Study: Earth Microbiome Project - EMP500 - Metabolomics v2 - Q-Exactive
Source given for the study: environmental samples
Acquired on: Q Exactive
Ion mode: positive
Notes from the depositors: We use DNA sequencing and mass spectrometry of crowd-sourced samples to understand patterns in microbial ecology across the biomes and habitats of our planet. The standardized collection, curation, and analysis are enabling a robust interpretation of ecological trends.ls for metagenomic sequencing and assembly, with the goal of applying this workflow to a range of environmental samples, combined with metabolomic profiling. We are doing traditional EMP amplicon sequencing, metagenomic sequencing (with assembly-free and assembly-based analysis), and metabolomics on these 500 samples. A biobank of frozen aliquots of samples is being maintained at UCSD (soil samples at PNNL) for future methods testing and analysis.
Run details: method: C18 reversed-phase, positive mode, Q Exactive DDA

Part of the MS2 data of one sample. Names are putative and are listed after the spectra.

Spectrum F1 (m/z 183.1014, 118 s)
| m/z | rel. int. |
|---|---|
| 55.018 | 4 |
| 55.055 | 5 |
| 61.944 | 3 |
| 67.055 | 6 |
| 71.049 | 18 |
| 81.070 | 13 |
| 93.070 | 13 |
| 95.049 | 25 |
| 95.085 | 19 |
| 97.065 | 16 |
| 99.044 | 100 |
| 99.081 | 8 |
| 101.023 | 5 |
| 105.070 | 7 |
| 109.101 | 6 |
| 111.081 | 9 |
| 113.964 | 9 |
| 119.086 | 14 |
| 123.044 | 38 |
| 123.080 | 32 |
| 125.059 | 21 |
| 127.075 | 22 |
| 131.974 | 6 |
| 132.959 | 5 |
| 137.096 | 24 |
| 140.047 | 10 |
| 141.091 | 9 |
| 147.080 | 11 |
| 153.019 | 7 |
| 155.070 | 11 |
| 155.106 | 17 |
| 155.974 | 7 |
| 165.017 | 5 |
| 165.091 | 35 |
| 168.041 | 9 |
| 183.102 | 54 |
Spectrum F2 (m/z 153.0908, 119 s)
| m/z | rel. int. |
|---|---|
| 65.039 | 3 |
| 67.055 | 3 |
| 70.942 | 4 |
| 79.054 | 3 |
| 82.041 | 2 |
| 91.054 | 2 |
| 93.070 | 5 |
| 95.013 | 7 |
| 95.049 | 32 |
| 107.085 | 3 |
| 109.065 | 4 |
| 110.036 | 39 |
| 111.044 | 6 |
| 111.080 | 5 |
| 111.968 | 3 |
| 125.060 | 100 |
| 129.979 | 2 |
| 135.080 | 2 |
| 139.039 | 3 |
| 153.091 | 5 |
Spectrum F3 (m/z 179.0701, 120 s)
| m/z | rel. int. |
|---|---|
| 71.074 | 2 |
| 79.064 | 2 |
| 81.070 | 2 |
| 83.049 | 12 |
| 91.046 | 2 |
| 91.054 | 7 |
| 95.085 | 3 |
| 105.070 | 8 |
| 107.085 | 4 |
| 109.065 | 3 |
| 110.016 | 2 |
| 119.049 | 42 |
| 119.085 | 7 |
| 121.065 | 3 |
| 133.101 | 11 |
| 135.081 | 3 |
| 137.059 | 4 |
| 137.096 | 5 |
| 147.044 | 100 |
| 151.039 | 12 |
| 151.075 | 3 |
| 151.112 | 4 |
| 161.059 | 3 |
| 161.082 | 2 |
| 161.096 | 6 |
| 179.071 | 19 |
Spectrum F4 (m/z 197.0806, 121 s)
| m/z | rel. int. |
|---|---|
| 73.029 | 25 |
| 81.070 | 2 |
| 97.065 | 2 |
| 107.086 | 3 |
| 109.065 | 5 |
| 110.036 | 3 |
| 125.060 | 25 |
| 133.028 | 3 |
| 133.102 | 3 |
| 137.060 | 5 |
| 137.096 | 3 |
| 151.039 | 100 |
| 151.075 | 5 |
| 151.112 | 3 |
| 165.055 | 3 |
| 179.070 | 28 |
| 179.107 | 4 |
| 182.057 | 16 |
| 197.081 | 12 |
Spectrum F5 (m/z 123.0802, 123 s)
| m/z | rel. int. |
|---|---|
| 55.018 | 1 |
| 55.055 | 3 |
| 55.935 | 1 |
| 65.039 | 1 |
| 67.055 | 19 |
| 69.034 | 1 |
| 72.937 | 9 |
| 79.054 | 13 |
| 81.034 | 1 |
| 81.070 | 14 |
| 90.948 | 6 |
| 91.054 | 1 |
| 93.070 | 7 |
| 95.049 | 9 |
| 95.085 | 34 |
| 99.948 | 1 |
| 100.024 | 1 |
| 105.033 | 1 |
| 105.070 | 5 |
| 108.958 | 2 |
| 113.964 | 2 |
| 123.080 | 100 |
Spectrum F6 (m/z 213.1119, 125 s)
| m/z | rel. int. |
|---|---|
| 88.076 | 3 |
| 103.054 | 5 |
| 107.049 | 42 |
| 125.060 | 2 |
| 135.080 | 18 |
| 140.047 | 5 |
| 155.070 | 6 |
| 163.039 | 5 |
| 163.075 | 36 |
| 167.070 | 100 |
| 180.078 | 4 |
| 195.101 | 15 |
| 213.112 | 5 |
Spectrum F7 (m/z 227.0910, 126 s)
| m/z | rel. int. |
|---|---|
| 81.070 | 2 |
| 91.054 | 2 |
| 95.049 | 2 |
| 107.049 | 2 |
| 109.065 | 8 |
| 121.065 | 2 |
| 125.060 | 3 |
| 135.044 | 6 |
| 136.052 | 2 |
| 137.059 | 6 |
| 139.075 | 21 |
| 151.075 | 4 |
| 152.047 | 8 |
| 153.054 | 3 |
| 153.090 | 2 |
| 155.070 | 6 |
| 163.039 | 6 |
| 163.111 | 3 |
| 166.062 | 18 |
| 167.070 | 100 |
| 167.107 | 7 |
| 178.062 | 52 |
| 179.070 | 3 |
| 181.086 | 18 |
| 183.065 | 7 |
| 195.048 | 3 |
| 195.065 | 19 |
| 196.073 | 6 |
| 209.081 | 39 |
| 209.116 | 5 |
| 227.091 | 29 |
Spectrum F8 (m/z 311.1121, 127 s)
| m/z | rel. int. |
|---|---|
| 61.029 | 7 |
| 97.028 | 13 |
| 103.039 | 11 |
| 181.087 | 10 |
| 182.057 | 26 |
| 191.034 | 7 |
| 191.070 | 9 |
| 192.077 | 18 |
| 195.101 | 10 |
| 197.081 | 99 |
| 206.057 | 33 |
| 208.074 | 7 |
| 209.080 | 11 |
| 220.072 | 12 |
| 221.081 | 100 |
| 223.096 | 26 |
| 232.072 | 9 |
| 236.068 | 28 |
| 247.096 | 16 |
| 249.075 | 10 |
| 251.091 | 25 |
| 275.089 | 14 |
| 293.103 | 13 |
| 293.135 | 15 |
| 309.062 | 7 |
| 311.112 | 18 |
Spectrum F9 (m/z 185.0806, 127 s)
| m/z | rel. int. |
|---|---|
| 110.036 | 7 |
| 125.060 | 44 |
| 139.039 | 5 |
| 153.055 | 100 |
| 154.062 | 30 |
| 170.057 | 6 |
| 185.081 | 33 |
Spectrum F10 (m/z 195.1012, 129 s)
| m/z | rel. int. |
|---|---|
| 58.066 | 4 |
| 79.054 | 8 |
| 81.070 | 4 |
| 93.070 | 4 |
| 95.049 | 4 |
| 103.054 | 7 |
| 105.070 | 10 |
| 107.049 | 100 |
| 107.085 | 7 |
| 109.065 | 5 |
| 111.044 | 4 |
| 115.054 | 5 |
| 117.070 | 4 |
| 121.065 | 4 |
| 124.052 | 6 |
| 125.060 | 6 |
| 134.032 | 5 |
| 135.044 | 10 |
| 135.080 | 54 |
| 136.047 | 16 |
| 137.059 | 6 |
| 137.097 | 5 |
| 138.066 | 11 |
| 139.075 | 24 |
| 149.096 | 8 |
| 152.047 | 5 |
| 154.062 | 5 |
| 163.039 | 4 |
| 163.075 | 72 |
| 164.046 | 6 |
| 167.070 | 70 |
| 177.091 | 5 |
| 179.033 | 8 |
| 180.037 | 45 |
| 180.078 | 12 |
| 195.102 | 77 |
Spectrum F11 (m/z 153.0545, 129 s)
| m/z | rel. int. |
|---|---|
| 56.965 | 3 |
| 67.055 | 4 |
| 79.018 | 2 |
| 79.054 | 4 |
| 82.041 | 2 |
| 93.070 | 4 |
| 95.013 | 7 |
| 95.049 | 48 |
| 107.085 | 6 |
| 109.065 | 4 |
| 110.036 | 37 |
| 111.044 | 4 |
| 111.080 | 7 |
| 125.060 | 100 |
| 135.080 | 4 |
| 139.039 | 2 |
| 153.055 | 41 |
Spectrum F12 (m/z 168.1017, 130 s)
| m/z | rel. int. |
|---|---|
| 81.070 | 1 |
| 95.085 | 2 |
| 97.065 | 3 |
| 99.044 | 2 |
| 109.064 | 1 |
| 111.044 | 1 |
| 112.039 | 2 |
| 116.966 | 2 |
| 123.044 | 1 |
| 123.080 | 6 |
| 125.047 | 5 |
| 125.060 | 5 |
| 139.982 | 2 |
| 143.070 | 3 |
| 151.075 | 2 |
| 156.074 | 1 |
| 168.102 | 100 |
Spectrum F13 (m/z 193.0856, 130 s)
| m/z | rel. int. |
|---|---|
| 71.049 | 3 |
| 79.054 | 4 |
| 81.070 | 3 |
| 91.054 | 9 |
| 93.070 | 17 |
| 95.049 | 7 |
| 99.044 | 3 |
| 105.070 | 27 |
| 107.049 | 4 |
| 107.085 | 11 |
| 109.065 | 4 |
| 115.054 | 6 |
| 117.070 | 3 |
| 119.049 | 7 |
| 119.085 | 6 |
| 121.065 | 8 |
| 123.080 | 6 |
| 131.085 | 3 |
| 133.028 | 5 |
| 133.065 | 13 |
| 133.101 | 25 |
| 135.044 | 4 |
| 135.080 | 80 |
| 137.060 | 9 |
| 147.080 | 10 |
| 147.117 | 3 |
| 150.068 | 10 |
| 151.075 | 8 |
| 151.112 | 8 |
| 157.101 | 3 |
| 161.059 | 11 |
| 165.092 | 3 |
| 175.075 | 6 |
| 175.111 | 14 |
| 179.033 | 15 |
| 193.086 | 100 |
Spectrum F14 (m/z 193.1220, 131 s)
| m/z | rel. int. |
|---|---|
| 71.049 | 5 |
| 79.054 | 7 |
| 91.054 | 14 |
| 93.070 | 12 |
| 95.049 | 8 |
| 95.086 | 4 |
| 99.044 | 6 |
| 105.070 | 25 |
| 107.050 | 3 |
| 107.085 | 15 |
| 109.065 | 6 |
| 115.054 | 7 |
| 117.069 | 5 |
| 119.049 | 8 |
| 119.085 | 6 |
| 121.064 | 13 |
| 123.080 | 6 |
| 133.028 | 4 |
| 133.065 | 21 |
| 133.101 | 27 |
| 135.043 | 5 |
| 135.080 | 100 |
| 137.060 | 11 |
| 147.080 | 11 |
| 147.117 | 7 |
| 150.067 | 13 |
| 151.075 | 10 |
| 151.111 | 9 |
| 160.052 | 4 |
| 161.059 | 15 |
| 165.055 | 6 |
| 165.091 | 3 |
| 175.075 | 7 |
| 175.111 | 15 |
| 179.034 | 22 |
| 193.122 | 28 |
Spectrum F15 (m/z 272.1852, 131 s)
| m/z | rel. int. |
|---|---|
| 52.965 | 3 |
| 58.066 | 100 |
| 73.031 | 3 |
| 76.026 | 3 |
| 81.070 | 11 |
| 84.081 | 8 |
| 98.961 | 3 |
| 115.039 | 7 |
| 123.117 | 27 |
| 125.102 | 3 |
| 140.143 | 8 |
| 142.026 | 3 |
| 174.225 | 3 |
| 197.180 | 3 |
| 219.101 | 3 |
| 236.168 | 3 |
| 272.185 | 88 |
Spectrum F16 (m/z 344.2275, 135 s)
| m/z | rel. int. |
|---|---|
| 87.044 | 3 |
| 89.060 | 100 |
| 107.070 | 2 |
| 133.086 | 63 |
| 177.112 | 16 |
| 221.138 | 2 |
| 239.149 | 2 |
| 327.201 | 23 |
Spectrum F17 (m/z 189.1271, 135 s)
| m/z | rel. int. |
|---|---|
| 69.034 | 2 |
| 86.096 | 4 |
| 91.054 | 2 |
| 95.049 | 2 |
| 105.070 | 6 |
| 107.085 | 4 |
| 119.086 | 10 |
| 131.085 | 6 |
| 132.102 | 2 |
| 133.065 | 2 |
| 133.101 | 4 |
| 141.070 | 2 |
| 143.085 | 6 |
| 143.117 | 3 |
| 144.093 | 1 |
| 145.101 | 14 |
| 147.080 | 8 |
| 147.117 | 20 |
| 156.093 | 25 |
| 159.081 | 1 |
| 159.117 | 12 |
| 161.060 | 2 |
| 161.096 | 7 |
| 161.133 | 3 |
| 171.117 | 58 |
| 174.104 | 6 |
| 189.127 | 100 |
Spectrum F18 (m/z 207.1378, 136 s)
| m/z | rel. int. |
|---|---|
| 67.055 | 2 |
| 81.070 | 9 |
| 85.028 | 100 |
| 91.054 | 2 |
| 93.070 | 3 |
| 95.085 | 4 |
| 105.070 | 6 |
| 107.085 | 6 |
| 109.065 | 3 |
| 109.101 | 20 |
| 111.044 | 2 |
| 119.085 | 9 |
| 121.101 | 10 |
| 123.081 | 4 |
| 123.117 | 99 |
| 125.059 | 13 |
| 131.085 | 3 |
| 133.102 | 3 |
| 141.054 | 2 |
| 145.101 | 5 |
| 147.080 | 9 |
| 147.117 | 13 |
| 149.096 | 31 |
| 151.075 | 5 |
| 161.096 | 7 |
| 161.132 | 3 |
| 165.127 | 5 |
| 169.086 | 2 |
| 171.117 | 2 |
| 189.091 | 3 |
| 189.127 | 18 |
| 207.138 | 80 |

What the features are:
F1 (183.1014): Ion formula C10H15O3+; adduct and structure open.
Fragment ions: 183.102 C10H15O3+ (precursor); 165.091 C10H13O2+ (loss of H2O); 155.106 C9H15O2+ (loss of CO); 155.070 C8H11O3+ (loss of C2H4); 147.080 C10H11O+ (loss of 2 H2O); 141.091 C8H13O2+ (loss of C2H2O); 140.047 C7H8O3+•; 137.096 C9H13O+ (loss of CH2O2); 127.075 C7H11O2+ (loss of C3H4O); 125.059 C7H9O2+ (loss of C3H6O); 123.080 C8H11O+ (loss of C2H4O2); 123.044 C7H7O2+ (loss of C3H8O); 119.086 C9H11+ (loss of CH2O2 + H2O); 111.081 C7H11O+ (loss of C3H4O2); 109.101 C8H13+ (loss of C2H2O3); 105.070 C8H9+ (loss of C2H6O3); 101.023 C4H5O3+ (loss of C6H10); 99.081 C6H11O+ (loss of C4H4O2); 99.044 C5H7O2+ (loss of C5H8O); 97.065 C6H9O+ (loss of C4H6O2); 95.085 C7H11+ (loss of C3H4O3); 95.049 C6H7O+ (loss of C4H8O2); 93.070 C7H9+ (loss of C3H6O3); 81.070 C6H9+ (loss of C4H6O3); 71.049 C4H7O+ (loss of C6H8O2); 67.055 C5H7+ (loss of C5H8O3); 55.055 C4H7+ (loss of C6H8O3)
F2 (153.0908): Ion formula C9H13O2+; adduct and structure open. Confidence 1.00.
Fragment ions: 153.091 C9H13O2+ (precursor); 125.060 C7H9O2+ (loss of C2H4); 111.080 C7H11O+ (loss of C2H2O); 111.044 C6H7O2+ (loss of C3H6); 110.036 C6H6O2+•; 95.049 C6H7O+ (loss of C3H6O); 95.013 C5H3O2+ (loss of C4H10); 93.070 C7H9+ (loss of C2H4O2)
F3 (179.0701): Ion formula C10H11O3+; adduct and structure open.
Fragment ions: 179.071 C10H11O3+ (precursor); 151.039 C8H7O3+ (loss of C2H4); 147.044 C9H7O2+ (loss of CH4O); 137.059 C8H9O2+ (loss of C2H2O); 119.049 C8H7O+ (loss of C2H4O2); 105.070 C8H9+ (loss of C2H2O3); 91.054 C7H7+ (loss of C3H4O3); 83.049 C5H7O+ (loss of C5H4O2)
F4 (197.0806): Ion formula C10H13O4+; adduct and structure open. Class: Organooxygen compounds.
Fragment ions: 197.081 C10H13O4+ (precursor); 182.057 C9H10O4+•; 179.070 C10H11O3+ (loss of H2O); 151.075 C9H11O2+ (loss of CH2O2); 151.039 C8H7O3+ (loss of C2H6O); 137.060 C8H9O2+ (loss of C2H4O2); 125.060 C7H9O2+ (loss of C3H4O2); 109.065 C7H9O+ (loss of C3H4O3); 73.029 C3H5O2+ (loss of C7H8O2)
F5 (123.0802): Ion formula C8H11O+; adduct and structure open.
Fragment ions: 123.080 C8H11O+ (precursor); 105.070 C8H9+ (loss of H2O); 95.085 C7H11+ (loss of CO); 95.049 C6H7O+ (loss of C2H4); 93.070 C7H9+ (loss of CH2O); 81.070 C6H9+ (loss of C2H2O); 81.034 C5H5O+ (loss of C3H6); 79.054 C6H7+ (loss of C2H4O); 67.055 C5H7+ (loss of C3H4O); 55.055 C4H7+ (loss of C4H4O)
F6 (213.1119): Ion formula C11H17O4+; adduct and structure open. Class: Phenols.
Fragment ions: 213.112 C11H17O4+ (precursor); 195.101 C11H15O3+ (loss of H2O); 167.070 C9H11O3+ (loss of C2H6O); 163.075 C10H11O2+ (loss of CH6O2); 155.070 C8H11O3+ (loss of C3H6O); 135.080 C9H11O+ (loss of C2H6O3); 107.049 C7H7O+ (loss of C4H10O3); 103.054 C8H7+ (loss of C3H10O4)
F7 (227.0910): C11H15O5+; most likely C11H14O5 as [M+H]+. No structure assigned.
Fragment ions: 227.091 C11H15O5+ (precursor); 209.081 C11H13O4+ (loss of H2O); 195.065 C10H11O4+ (loss of CH4O); 183.065 C9H11O4+ (loss of C2H4O); 181.086 C10H13O3+ (loss of CH2O2); 178.062 C10H10O3+•; 167.070 C9H11O3+ (loss of C2H4O2); 166.062 C9H10O3+•; 163.039 C9H7O3+ (loss of C2H8O2); 155.070 C8H11O3+ (loss of C3H4O2); 151.075 C9H11O2+ (loss of C2H4O3); 139.075 C8H11O2+ (loss of C3H4O3); 137.059 C8H9O2+ (loss of C3H6O3); 135.044 C8H7O2+ (loss of C3H8O3); 109.065 C7H9O+ (loss of C4H6O4)
F8 (311.1121): Ion formula C15H19O7+; adduct and structure open.
Fragment ions: 311.112 C15H19O7+ (precursor); 293.103 C15H17O6+ (loss of H2O); 251.091 C13H15O5+ (loss of C2H4O2); 249.075 C13H13O5+ (loss of C2H6O2); 247.096 C14H15O4+ (loss of CH2O2 + H2O); 236.068 C12H12O5+•; 223.096 C12H15O4+ (loss of C3H4O3); 221.081 C12H13O4+ (loss of C3H6O3); 220.072 C12H12O4+•; 209.080 C11H13O4+ (loss of C4H6O3); 206.057 C11H10O4+•; 197.081 C10H13O4+ (loss of C5H6O3); 195.101 C11H15O3+ (loss of C4H4O4); 192.077 C11H12O3+•; 191.070 C11H11O3+ (loss of C4H8O4); 191.034 C10H7O4+ (loss of C5H12O3); 182.057 C9H10O4+•; 181.087 C10H13O3+ (loss of C5H6O4); 103.039 C4H7O3+; 97.028 C5H5O2+; 61.029 C2H5O2+
F9 (185.0806): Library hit: 3,4,5-Trimethoxyphenol; C9H12O4; [M+H]+; COc1cc(O)cc(OC)c1OC. Compound class: Phenols.
Fragment ions: 185.081 C9H13O4+ (precursor); 154.062 C8H10O3+•; 153.055 C8H9O3+ (loss of CH4O); 139.039 C7H7O3+ (loss of C2H6O); 125.060 C7H9O2+ (loss of C2H4O2)
F10 (195.1012): Ion formula C11H15O3+; adduct and structure open. Confidence 1.00.
Fragment ions: 195.102 C11H15O3+ (precursor); 180.078 C10H12O3+•; 177.091 C11H13O2+ (loss of H2O); 167.070 C9H11O3+ (loss of C2H4); 163.075 C10H11O2+ (loss of CH4O); 149.096 C10H13O+ (loss of CH2O2); 139.075 C8H11O2+ (loss of C3H4O); 137.097 C9H13O+ (loss of C2H2O2); 137.059 C8H9O2+ (loss of C3H6O); 135.080 C9H11O+ (loss of C2H4O2); 135.044 C8H7O2+ (loss of C3H8O); 125.060 C7H9O2+ (loss of C4H6O); 121.065 C8H9O+ (loss of C3H6O2); 117.070 C9H9+ (loss of C2H6O3); 115.054 C9H7+ (loss of C2H8O3); 111.044 C6H7O2+ (loss of C5H8O); 109.065 C7H9O+ (loss of C4H6O2); 107.085 C8H11+ (loss of C3H4O3); 107.049 C7H7O+ (loss of C4H8O2); 105.070 C8H9+ (loss of C3H6O3); 103.054 C8H7+ (loss of C3H8O3); 93.070 C7H9+ (loss of C4H6O3); 79.054 C6H7+ (loss of C5H8O3)
F11 (153.0545): Ion formula C8H9O3+; adduct and structure open. May be an in-source fragment. Confidence 1.00.
Fragment ions: 153.055 C8H9O3+ (precursor); 125.060 C7H9O2+ (loss of CO); 110.036 C6H6O2+•; 109.065 C7H9O+ (loss of CO2); 95.049 C6H7O+ (loss of C2H2O2); 95.013 C5H3O2+ (loss of C3H6O); 67.055 C5H7+ (loss of C3H2O3)
F12 (168.1017): C9H14NO2+; most likely C9H13NO2 as [M+H]+. No structure assigned.
Structure candidates for C9H13NO2 [M+H]+, most likely first: 0.12 Azaspirodecanedione, O=C1CC2(CCCC2)CC(=O)N1; 0.09 4-hydroxy-6-(2-methylpropyl)-1H-pyridin-2-one, CC(C)Cc1cc(O)cc(=O)[nH]1; 0.79 none of these
Fragment ions: 168.102 C9H14NO2+ (precursor); 151.075 C9H11O2+ (loss of NH3); 125.060 C7H9O2+ (loss of C2H5N); 125.047 C6H7NO2+•; 123.080 C8H11O+ (loss of CH3NO); 123.044 C7H7O2+ (loss of C2H7N); 112.039 C5H6NO2+ (loss of C4H8); 111.044 C6H7O2+ (loss of C3H7N); 109.064 C7H9O+ (loss of C2H5NO); 99.044 C5H7O2+ (loss of C4H7N); 97.065 C6H9O+ (loss of C3H5NO); 95.085 C7H11+ (loss of C2H3NO2); 81.070 C6H9+ (loss of C3H5NO2)
F13 (193.0856): Ion formula C11H13O3+; adduct and structure open. Confidence 1.00.
Fragment ions: 193.086 C11H13O3+ (precursor); 175.075 C11H11O2+ (loss of H2O); 161.059 C10H9O2+ (loss of CH4O); 151.075 C9H11O2+ (loss of C2H2O); 150.068 C9H10O2+•; 147.080 C10H11O+ (loss of CH2O2); 137.060 C8H9O2+ (loss of C3H4O); 135.080 C9H11O+ (loss of C2H2O2); 135.044 C8H7O2+ (loss of C3H6O); 133.065 C9H9O+ (loss of C2H4O2); 133.028 C8H5O2+ (loss of C3H8O); 123.080 C8H11O+ (loss of C3H2O2); 121.065 C8H9O+ (loss of C3H4O2); 119.085 C9H11+ (loss of C2H2O3); 119.049 C8H7O+ (loss of C3H6O2); 115.054 C9H7+ (loss of C2H6O3); 109.065 C7H9O+ (loss of C4H4O2); 107.085 C8H11+ (loss of C3H2O3); 107.049 C7H7O+ (loss of C4H6O2); 105.070 C8H9+ (loss of C3H4O3); 99.044 C5H7O2+ (loss of C6H6O); 95.049 C6H7O+ (loss of C5H6O2); 93.070 C7H9+ (loss of C4H4O3); 91.054 C7H7+ (loss of C4H6O3); 79.054 C6H7+ (loss of C5H6O3); 71.049 C4H7O+ (loss of C7H6O2)
F14 (193.1220): Ion formula C12H17O2+; adduct and structure open. Confidence 1.00.
Fragment ions: 193.122 C12H17O2+ (precursor); 175.111 C12H15O+ (loss of H2O); 151.111 C10H15O+ (loss of C2H2O); 151.075 C9H11O2+ (loss of C3H6); 150.067 C9H10O2+•; 147.117 C11H15+ (loss of CH2O2); 147.080 C10H11O+ (loss of C2H6O); 137.060 C8H9O2+ (loss of C4H8); 135.080 C9H11O+ (loss of C3H6O); 135.043 C8H7O2+ (loss of C4H10); 133.101 C10H13+ (loss of C2H4O2); 133.065 C9H9O+ (loss of C3H8O); 123.080 C8H11O+ (loss of C4H6O); 121.064 C8H9O+ (loss of C4H8O); 119.085 C9H11+ (loss of C3H6O2); 119.049 C8H7O+ (loss of C4H10O); 117.069 C9H9+ (loss of C3H8O2); 115.054 C9H7+ (loss of C3H10O2); 109.065 C7H9O+ (loss of C5H8O); 107.085 C8H11+ (loss of C4H6O2); 105.070 C8H9+ (loss of C4H8O2); 99.044 C5H7O2+ (loss of C7H10); 95.086 C7H11+ (loss of C5H6O2); 95.049 C6H7O+ (loss of C6H10O); 93.070 C7H9+ (loss of C5H8O2); 91.054 C7H7+ (loss of C5H10O2); 79.054 C6H7+ (loss of C6H10O2); 71.049 C4H7O+ (loss of C8H10O)
F15 (272.1852): C14H26NO4+; most likely C14H25NO4 as [M+H]+. No structure assigned. Class: Fatty Acyls. Confidence 0.97.
Structure candidates for C14H25NO4 [M+H]+, most likely first: 0.25 COC(=O)CCC(=O)OC1CC(C)(C)NC(C)(C)C1; 0.23 CC1(C)CC(OC(=O)CCCC(=O)O)CC(C)(C)N1; 0.04 CC(CC(=O)OC1CC(C)(C)NC(C)(C)C1)C(=O)O; 0.48 none of these
Fragment ions: 272.185 C14H26NO4+ (precursor); 140.143 C9H18N+ (loss of C5H8O4); 123.117 C9H15+ (loss of C5H11NO4); 115.039 C5H7O3+ (loss of C9H19NO); 84.081 C5H10N+ (loss of C9H16O4); 81.070 C6H9+ (loss of C8H17NO4); 58.066 C3H8N+
F16 (344.2275): Best structure, with high confidence: heptaethylene glycol, OCCOCCOCCOCCOCCOCCOCCO (C14H30O8, [M+NH4]+). Class: Organooxygen compounds.
Structure candidates for C14H30O8 [M+NH4]+, most likely first: 0.96 heptaethylene glycol, OCCOCCOCCOCCOCCOCCOCCO; 0.04 none of these
Fragment ions: 327.201 C14H31O8+ (loss of NH3); 177.112 C8H17O4+ (loss of C6H17NO4); 133.086 C6H13O3+; 89.060 C4H9O2+
F17 (189.1271): Ion formula C13H17O+; adduct and structure open. Confidence 1.00.
Fragment ions: 189.127 C13H17O+ (precursor); 174.104 C12H14O+•; 171.117 C13H15+ (loss of H2O); 161.133 C12H17+ (loss of CO); 161.096 C11H13O+ (loss of C2H4); 159.117 C12H15+ (loss of CH2O); 156.093 C12H12+•; 147.117 C11H15+ (loss of C2H2O); 147.080 C10H11O+ (loss of C3H6); 145.101 C11H13+ (loss of C2H4O); 143.085 C11H11+ (loss of C2H6O); 133.101 C10H13+ (loss of C3H4O); 131.085 C10H11+ (loss of C3H6O); 119.086 C9H11+ (loss of C4H6O); 107.085 C8H11+ (loss of C5H6O); 105.070 C8H9+ (loss of C5H8O); 91.054 C7H7+ (loss of C6H10O)
F18 (207.1378): Ion formula C13H19O2+; adduct and structure open. Confidence 0.99.
Fragment ions: 207.138 C13H19O2+ (precursor); 189.127 C13H17O+ (loss of H2O); 165.127 C11H17O+ (loss of C2H2O); 161.096 C11H13O+ (loss of C2H6O); 151.075 C9H11O2+ (loss of C4H8); 149.096 C10H13O+ (loss of C3H6O); 147.117 C11H15+ (loss of C2H4O2); 147.080 C10H11O+ (loss of C3H8O); 145.101 C11H13+ (loss of C2H6O2); 125.059 C7H9O2+ (loss of C6H10); 123.117 C9H15+ (loss of C4H4O2); 121.101 C9H13+ (loss of C4H6O2); 119.085 C9H11+ (loss of C4H8O2); 109.101 C8H13+ (loss of C5H6O2); 107.085 C8H11+ (loss of C5H8O2); 105.070 C8H9+ (loss of C5H10O2); 95.085 C7H11+ (loss of C6H8O2); 85.028 C4H5O2+ (loss of C9H14); 81.070 C6H9+ (loss of C7H10O2)
